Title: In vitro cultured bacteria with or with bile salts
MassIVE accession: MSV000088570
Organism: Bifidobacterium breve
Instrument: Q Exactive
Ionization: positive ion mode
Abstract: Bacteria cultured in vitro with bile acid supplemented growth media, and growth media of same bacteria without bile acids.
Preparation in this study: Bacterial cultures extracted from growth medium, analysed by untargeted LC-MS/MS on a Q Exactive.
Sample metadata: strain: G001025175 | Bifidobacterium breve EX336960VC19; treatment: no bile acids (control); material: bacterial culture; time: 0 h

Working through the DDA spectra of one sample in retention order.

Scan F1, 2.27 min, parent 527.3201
70.0654;1.000 = C4H8N+,72.0810;0.329 = C4H10N+,84.0445;0.146 = C4H6NO+,86.0965;0.168 = C5H12N+,88.0393;0.112 = C3H6NO2+,127.0868;0.128 = C6H11N2O+,129.1024;0.166 = C6H13N2O+,155.0816;0.726 = C7H11N2O2+,175.1079;0.117 = C7H15N2O3+,181.0609;0.123 = C8H9N2O3+,217.0819;0.221 = C8H13N2O5+,254.1499;0.264 = C12H20N3O3+,329.1819;0.702 = C14H25N4O5+ loss of C10H23KO,330.1853;0.120
Identity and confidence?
The ion is C24H48KN4O6+. This ion alone may not settle the call.

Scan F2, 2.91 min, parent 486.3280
70.0654;0.163 = C4H8N+,72.0811;0.082 = C4H10N+,84.0809;0.075 = C5H10N+,86.0965;1.000 = C5H12N+,87.0999;0.062,120.0811;0.077 = C8H10N+,129.1024;0.079 = C6H13N2O+,131.1181;0.047 = C6H15N2O+,132.1023;0.071 = C6H14NO2+,197.1288;0.060 = C10H17N2O2+,199.1806;0.108 = C11H23N2O+,227.1753;0.071 = C12H23N2O2+,242.1498;0.168 = C11H20N3O3+,243.1342;0.128 = C11H19N2O4+
Which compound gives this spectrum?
The ion is C23H44N5O6+.

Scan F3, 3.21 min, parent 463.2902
70.0654;0.169 = C4H8N+,86.0965;1.000 = C5H12N+,87.0999;0.058,120.0809;0.518 = C8H10N+,129.1026;0.107 = C6H13N2O+,157.1336;0.186 = C8H17N2O+,185.1292;0.107 = C9H17N2O2+,188.0711;0.096 = C11H10NO2+,191.1173;0.122 = C11H15N2O+,233.1649;0.212 = C14H21N2O+,245.1863;0.085 = C12H25N2O3+,279.1702;0.140 = C15H23N2O3+ loss of C9H16N2O2,396.9197;0.064,448.1604;0.066
Which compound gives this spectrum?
Ion C24H39N4O5+, likely [M+H]+ of C24H38N4O5; structure open. Likely class: Polypeptides.

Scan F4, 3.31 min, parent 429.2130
86.0965;1.000 = C5H12N+,90.9766;0.128,130.0654;0.217 = C9H8N+,132.0812;0.178 = C9H10N+,132.1021;0.495,146.0603;0.162 = C9H8NO+,159.0917;0.248 = C10H11N2+,187.0866;0.239 = C11H11N2O+,188.0709;0.983 = C11H10NO2+,197.1288;0.137 = C10H17N2O2+,205.0972;0.250 = C11H13N2O2+,226.9515;0.092,270.1238;0.341 = C15H16N3O2+ loss of C7H13NO3,298.1194;0.105 = C16H16N3O3+ loss of C6H13NO2
Annotation?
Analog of Neogen (CCC(C)C(N)C(=O)NC(CCC(=O)O)C(=O)NC(Cc1c[nH]c2ccccc12)C(=O)O); mass difference -18.0106, -H2O. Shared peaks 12, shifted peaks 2. Ion formula C22H29N4O5+. Treat the relationship as a lead only.

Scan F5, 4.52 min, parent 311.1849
57.0704;0.174 = C4H9+,90.9767;0.072,153.0546;0.098 = C8H9O3+ loss of C9H18O2,209.1175;1.000 = C12H17O3+ loss of C5H10O2,210.1205;0.084,237.1123;0.736 = C13H17O4+ loss of C4H10O,238.1154;0.178,243.9802;0.050,246.9632;0.052,255.1229;0.187 = C13H19O5+ loss of C4H8,293.1740;0.076 = C17H25O4+ loss of H2O
Best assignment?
Best ion formula, uncertain: C17H27O5+.

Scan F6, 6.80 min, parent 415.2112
68.0976;0.039,71.0858;0.056 = C5H11+,90.9766;0.136,119.0858;1.000 = C9H11+,120.0891;0.108,125.0600;0.079 = C7H9O2+,135.0808;0.073 = C9H11O+,153.0548;0.104 = C8H9O3+,158.9643;0.060,171.0655;0.310 = C8H11O4+,184.8892;0.113,270.7020;0.051,314.9170;0.045,392.1497;0.053
Best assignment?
The ion is C24H31O6+.
Structure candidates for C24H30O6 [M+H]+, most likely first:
  Austinoneol, C=C1C2(C)CC3=C(C)C4(C=CC(=O)OC4(C)C)CCC3(C)C1(C(=O)OC)C(=O)C2O, p=0.16
  other, p=0.84
